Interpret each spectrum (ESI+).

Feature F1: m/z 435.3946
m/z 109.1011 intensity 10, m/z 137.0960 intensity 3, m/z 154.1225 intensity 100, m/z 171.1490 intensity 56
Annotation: The ion is C27H51N2O2+. Retention time: 680 s.
Annotated peaks: 109.1011 C8H13+ | 154.1225 C9H16NO+ | 171.1490 C9H19N2O+

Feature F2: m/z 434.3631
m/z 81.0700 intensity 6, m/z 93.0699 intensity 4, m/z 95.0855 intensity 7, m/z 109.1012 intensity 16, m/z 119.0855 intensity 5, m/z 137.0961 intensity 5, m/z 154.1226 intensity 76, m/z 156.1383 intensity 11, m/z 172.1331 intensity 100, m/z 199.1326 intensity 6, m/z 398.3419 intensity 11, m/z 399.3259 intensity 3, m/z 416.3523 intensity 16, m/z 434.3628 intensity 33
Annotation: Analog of FA 18:2 amide of gamma-aminobutyric acid; mass difference +68.0626, +C5H8. So [M+H]+ of C27H47NO3. The scaffold is a hypothesis. Retention time: 672 s.
Annotated peaks: 81.0700 C6H9+ | 93.0699 C7H9+ | 95.0855 C7H11+ | 109.1012 C8H13+ | 119.0855 C9H11+ | 154.1226 C9H16NO+ | 172.1331 C9H18NO2+ | 434.3628 C27H48NO3+ (precursor)

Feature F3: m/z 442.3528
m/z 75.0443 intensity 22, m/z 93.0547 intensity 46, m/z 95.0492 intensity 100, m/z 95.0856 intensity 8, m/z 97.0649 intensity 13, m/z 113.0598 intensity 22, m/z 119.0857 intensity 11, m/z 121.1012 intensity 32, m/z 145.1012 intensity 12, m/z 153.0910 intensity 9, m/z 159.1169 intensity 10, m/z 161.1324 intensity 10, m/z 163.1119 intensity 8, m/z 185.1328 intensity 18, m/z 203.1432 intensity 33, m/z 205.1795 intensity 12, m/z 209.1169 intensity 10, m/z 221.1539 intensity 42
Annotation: Likely formula C25H44O5 ([M+NH4]+, ion C25H48NO5+). Retention time: 670 s.
Annotated peaks: 75.0443 C3H7O2+ | 93.0547 C3H9O3+ | 95.0492 C6H7O+ | 95.0856 C7H11+ | 97.0649 C6H9O+ | 113.0598 C6H9O2+ | 119.0857 C9H11+ | 145.1012 C11H13+ | 153.0910 C9H13O2+ | 159.1169 C12H15+ | 161.1324 C12H17+ | 163.1119 C11H15O+ | 185.1328 C14H17+ | 203.1432 C14H19O+ | 205.1795 C11H25O3+ | 209.1169 C12H17O3+ | 221.1539 C14H21O2+

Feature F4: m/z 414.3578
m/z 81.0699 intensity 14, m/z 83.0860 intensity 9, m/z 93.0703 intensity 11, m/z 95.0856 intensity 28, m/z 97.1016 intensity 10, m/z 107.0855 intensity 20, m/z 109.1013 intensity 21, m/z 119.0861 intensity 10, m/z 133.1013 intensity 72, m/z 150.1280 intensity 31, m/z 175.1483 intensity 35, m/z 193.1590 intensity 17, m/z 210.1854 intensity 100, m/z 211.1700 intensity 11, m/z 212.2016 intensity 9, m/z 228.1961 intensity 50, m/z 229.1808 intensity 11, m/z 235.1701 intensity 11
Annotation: Tentative composition C24H48NO4+. Retention time: 677 s.
Annotated peaks: 81.0699 C6H9+ | 83.0860 C6H11+ | 93.0703 C7H9+ | 95.0856 C7H11+ | 97.1016 C7H13+ | 107.0855 C8H11+ | 109.1013 C8H13+ | 119.0861 C9H11+ | 133.1013 C10H13+ | 150.1280 C10H16N+ | 175.1483 C13H19+ | 193.1590 C13H21O+ | 210.1854 C13H24NO+ | 211.1700 C13H23O2+ | 212.2016 C13H26NO+ | 228.1961 C13H26NO2+ | 229.1808 C13H25O3+

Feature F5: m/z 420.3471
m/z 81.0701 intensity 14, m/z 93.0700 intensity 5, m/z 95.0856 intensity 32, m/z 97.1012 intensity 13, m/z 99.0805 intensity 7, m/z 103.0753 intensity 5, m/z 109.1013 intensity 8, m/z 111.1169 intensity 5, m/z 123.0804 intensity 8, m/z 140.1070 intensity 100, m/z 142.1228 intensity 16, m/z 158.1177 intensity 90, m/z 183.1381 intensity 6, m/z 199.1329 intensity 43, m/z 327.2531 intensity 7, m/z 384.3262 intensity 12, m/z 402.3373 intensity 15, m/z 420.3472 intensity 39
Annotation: Likely formula C26H45NO3 ([M+H]+, ion C26H46NO3+). Retention time: 667 s.
Annotated peaks: 81.0701 C6H9+ | 93.0700 C7H9+ | 95.0856 C7H11+ | 97.1012 C7H13+ | 99.0805 C6H11O+ | 103.0753 C5H11O2+ | 109.1013 C8H13+ | 111.1169 C8H15+ | 123.0804 C8H11O+ | 140.1070 C8H14NO+ | 142.1228 C8H16NO+ | 158.1177 C8H16NO2+ | 183.1381 C11H19O2+ | 199.1329 C11H19O3+ | 384.3262 C26H42NO+ | 402.3373 C26H44NO2+ | 420.3472 C26H46NO3+ (precursor)

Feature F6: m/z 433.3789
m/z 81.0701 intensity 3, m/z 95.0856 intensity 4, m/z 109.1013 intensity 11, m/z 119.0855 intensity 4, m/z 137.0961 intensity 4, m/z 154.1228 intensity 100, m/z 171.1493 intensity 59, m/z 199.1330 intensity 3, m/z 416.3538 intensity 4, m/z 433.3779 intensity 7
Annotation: Tentative composition C27H49N2O2+. Retention time: 664 s.
Annotated peaks: 95.0856 C7H11+ | 109.1013 C8H13+ | 137.0961 C9H13O+ | 154.1228 C9H16NO+ | 171.1493 C9H19N2O+ | 433.3779 C27H49N2O2+ (precursor)

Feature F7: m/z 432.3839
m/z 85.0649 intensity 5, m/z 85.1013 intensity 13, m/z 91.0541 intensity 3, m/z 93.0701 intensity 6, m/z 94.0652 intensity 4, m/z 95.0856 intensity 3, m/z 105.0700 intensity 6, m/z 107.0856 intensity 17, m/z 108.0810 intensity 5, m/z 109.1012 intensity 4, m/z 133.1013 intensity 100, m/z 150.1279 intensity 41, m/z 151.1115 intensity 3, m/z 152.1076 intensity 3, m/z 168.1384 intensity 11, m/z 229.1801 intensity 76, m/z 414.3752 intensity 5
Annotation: The ion is C28H50NO2+. Retention time: 675 s.
Annotated peaks: 85.0649 C5H9O+ | 85.1013 C6H13+ | 93.0701 C7H9+ | 105.0700 C8H9+ | 107.0856 C8H11+ | 108.0810 C7H10N+ | 109.1012 C8H13+ | 133.1013 C10H13+ | 150.1279 C10H16N+ | 168.1384 C10H18NO+

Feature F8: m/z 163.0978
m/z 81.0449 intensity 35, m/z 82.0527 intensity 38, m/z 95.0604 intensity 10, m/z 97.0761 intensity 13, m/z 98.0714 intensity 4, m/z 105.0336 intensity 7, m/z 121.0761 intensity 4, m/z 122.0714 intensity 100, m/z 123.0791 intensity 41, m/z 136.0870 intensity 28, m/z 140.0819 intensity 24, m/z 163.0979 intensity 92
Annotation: The ion is C8H11N4+. Retention time: 677 s.
Annotated peaks: 81.0449 C4H5N2+ | 95.0604 C5H7N2+ | 97.0761 C5H9N2+ | 122.0714 C6H8N3+ | 123.0791 C6H9N3+• | 136.0870 C7H10N3+ | 163.0979 C8H11N4+ (precursor)

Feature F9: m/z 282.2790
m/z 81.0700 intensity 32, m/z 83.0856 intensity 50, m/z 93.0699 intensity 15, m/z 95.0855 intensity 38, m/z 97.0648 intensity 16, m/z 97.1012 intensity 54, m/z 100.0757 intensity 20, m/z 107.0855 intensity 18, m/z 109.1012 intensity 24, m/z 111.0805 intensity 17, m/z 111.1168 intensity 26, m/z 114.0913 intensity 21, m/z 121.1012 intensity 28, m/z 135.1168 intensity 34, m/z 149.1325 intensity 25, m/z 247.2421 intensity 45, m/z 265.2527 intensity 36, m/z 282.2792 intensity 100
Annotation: The ion is C18H36NO+. Class: Fatty Acyls. Retention time: 676 s.
Annotated peaks: 81.0700 C6H9+ | 83.0856 C6H11+ | 93.0699 C7H9+ | 95.0855 C7H11+ | 97.0648 C6H9O+ | 97.1012 C7H13+ | 100.0757 C5H10NO+ | 107.0855 C8H11+ | 109.1012 C8H13+ | 111.0805 C7H11O+ | 111.1168 C8H15+ | 114.0913 C6H12NO+ | 135.1168 C10H15+ | 149.1325 C11H17+ | 247.2421 C18H31+ | 265.2527 C18H33O+ | 282.2792 C18H36NO+ (precursor)

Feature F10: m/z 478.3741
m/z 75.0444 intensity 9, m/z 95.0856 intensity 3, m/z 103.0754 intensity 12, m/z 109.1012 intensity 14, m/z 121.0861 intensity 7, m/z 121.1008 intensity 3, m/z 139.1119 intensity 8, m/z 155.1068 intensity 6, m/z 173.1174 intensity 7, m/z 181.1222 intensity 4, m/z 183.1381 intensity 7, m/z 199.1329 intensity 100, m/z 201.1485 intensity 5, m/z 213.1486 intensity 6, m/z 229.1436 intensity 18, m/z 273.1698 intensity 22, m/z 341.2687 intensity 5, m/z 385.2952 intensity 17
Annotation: Likely formula C25H48O7 ([M+NH4]+, ion C25H52NO7+). Retention time: 674 s.
Annotated peaks: 75.0444 C3H7O2+ | 103.0754 C5H11O2+ | 109.1012 C8H13+ | 139.1119 C9H15O+ | 155.1068 C9H15O2+ | 173.1174 C9H17O3+ | 181.1222 C11H17O2+ | 183.1381 C11H19O2+ | 199.1329 C11H19O3+ | 201.1485 C11H21O3+ | 213.1486 C12H21O3+ | 229.1436 C12H21O4+ | 385.2952 C22H41O5+

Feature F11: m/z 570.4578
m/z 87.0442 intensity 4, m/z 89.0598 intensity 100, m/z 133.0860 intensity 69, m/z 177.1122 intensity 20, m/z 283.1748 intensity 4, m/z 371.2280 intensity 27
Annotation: Likely formula C29H60O9 ([M+NH4]+, ion C29H64NO9+). Class: Organooxygen compounds. Retention time: 666 s.
Annotated peaks: 87.0442 C4H7O2+ | 89.0598 C4H9O2+ | 133.0860 C6H13O3+ | 177.1122 C8H17O4+ | 371.2280 C16H35O9+
Chance of each structure for C29H60O9 [M+NH4]+: CCCCCCCCCCCC(C)OCCOCCOCCOCCOCCOCCOCCOCCO 0.26 | CCCCCCCCCCCCCOCCOCCOCCOCCOCCOCCOCCOCCO 0.14 | CCCCCCCCCCC(CC)OCCOCCOCCOCCOCCOCCOCCOCCO (in silico) 0.04 | CCCCCCC(CCCCCC)OCCOCCOCCOCCOCCOCCOCCOCCO (in silico) 0.03 | none of these 0.53

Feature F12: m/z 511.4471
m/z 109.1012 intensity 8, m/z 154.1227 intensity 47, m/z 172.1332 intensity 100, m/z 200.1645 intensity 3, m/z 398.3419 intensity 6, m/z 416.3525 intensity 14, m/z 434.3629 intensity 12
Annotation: The ion is C30H59N2O4+. Retention time: 672 s.
Annotated peaks: 109.1012 C8H13+ | 154.1227 C9H16NO+ | 172.1332 C9H18NO2+ | 398.3419 C27H44NO+ | 416.3525 C27H46NO2+ | 434.3629 C27H48NO3+

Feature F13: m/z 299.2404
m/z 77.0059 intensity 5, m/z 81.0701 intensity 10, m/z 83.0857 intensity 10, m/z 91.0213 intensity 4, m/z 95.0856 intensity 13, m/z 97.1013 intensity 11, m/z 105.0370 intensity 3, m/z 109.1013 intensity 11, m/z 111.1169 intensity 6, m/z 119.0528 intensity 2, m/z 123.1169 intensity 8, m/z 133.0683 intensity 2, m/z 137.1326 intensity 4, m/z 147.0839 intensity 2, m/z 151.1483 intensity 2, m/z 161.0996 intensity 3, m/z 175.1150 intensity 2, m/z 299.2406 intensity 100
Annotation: Likely formula C18H34OS ([M+H]+, ion C18H35OS+). Retention time: 662 s.
Annotated peaks: 77.0059 C2H5OS+ | 81.0701 C6H9+ | 83.0857 C6H11+ | 91.0213 C3H7OS+ | 95.0856 C7H11+ | 97.1013 C7H13+ | 105.0370 C4H9OS+ | 109.1013 C8H13+ | 111.1169 C8H15+ | 119.0528 C5H11OS+ | 123.1169 C9H15+ | 133.0683 C6H13OS+ | 137.1326 C10H17+ | 147.0839 C7H15OS+ | 151.1483 C11H19+ | 161.0996 C8H17OS+ | 175.1150 C9H19OS+ | 299.2406 C18H35OS+ (precursor)

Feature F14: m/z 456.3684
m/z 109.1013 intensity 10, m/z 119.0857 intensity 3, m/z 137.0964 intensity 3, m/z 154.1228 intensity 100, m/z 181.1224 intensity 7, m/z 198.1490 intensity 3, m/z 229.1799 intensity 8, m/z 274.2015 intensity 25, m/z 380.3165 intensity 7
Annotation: The ion is C26H50NO5+. Retention time: 664 s.
Annotated peaks: 109.1013 C8H13+ | 154.1228 C9H16NO+ | 181.1224 C11H17O2+ | 229.1799 C13H25O3+ | 274.2015 C14H28NO4+ | 380.3165 C23H42NO3+

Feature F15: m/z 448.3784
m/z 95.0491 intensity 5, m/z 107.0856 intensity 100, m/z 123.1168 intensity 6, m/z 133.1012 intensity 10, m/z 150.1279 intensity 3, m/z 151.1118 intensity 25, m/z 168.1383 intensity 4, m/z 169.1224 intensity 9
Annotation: The ion is C28H50NO3+. Retention time: 668 s.
Annotated peaks: 95.0491 C6H7O+ | 107.0856 C8H11+ | 123.1168 C9H15+ | 133.1012 C10H13+ | 151.1118 C10H15O+ | 168.1383 C10H18NO+ | 169.1224 C10H17O2+

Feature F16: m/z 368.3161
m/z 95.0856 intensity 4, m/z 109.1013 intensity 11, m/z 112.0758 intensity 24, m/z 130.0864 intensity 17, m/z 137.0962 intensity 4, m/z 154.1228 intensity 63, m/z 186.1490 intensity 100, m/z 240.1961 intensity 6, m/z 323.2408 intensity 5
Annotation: Likely formula C22H41NO3 ([M+H]+, ion C22H42NO3+). Retention time: 670 s.
Annotated peaks: 109.1013 C8H13+ | 112.0758 C6H10NO+ | 130.0864 C6H12NO2+ | 154.1228 C9H16NO+ | 186.1490 C10H20NO2+ | 240.1961 C14H26NO2+

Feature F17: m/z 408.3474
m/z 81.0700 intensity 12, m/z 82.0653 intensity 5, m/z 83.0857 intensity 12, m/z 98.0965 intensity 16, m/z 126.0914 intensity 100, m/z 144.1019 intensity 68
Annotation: Likely formula C25H45NO3 ([M+H]+, ion C25H46NO3+). Retention time: 678 s.
Annotated peaks: 81.0700 C6H9+ | 82.0653 C5H8N+ | 83.0857 C6H11+ | 98.0965 C6H12N+ | 126.0914 C7H12NO+ | 144.1019 C7H14NO2+

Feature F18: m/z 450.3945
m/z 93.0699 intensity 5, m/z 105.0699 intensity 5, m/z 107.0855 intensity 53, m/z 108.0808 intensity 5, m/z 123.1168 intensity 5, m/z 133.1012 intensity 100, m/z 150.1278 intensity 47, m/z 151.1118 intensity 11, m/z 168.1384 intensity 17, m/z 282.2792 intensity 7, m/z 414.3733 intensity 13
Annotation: Likely formula C28H51NO3 ([M+H]+, ion C28H52NO3+). Retention time: 673 s.
Annotated peaks: 93.0699 C7H9+ | 105.0699 C8H9+ | 107.0855 C8H11+ | 108.0808 C7H10N+ | 123.1168 C9H15+ | 133.1012 C10H13+ | 150.1278 C10H16N+ | 151.1118 C10H15O+ | 168.1384 C10H18NO+ | 282.2792 C18H36NO+ | 414.3733 C28H48NO+

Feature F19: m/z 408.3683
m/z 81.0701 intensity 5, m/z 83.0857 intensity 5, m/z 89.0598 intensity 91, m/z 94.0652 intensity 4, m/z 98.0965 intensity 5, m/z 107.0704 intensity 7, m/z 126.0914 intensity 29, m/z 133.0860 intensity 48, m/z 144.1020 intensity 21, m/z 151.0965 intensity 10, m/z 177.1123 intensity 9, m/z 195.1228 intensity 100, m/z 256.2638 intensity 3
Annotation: The ion is C22H50NO5+. Class: Organooxygen compounds. Retention time: 681 s.
Annotated peaks: 81.0701 C6H9+ | 83.0857 C6H11+ | 107.0704 C4H11O3+ | 151.0965 C6H15O4+ | 195.1228 C8H19O5+

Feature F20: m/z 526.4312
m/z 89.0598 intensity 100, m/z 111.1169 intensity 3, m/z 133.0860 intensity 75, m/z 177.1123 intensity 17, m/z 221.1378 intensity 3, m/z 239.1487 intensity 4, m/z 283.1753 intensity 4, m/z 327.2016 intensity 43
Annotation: Likely formula C27H56O8 ([M+NH4]+, ion C27H60NO8+). Class: Organooxygen compounds. Retention time: 666 s.
Annotated peaks: 239.1487 C10H23O6+ | 283.1753 C12H27O7+ | 327.2016 C14H31O8+
Chance of each structure for C27H56O8 [M+NH4]+: CCCCCCCCCCCCCOCCOCCOCCOCCOCCOCCOCCO 0.19 | CCCCCCCCCCCC(C)OCCOCCOCCOCCOCCOCCOCCO (in silico) 0.10 | none of these 0.71

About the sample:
Source given for the study: environmental samples
Instrument: Q Exactive
Study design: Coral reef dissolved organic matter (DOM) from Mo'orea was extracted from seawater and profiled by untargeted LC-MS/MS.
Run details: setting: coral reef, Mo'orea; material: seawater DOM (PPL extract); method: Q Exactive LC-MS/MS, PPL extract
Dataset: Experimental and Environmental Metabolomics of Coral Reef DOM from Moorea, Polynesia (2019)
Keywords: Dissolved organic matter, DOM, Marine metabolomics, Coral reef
